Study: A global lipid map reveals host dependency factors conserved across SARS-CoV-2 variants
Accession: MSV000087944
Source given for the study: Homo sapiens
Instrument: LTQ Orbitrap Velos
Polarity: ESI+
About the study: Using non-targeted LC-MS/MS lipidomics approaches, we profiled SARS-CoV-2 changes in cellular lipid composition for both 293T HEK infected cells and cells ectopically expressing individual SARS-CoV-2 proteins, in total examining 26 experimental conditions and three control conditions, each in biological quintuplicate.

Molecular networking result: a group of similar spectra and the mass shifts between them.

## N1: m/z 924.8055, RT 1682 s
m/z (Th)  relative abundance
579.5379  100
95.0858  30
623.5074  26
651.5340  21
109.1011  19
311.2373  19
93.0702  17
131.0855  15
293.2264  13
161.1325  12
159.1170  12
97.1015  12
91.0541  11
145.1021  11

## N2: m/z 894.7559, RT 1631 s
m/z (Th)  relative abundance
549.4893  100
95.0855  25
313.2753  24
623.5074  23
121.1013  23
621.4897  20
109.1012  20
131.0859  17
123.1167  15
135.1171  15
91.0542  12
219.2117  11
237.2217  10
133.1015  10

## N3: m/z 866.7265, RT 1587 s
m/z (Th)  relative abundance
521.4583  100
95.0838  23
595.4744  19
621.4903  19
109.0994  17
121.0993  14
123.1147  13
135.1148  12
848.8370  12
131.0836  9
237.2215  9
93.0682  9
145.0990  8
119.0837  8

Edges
N3 to N2: +28.0294, +C2H4
N2 to N1: +30.0496, +C2H6

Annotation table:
N2: triacylglycerol; TG 54:7; C57H96O6; [M+NH4]+.
N3: triacylglycerol; TG 52:7; C55H92O6; [M+NH4]+.
N1: Ion C59H106NO6+, likely [M+NH4]+ of C59H102O6; structure open.
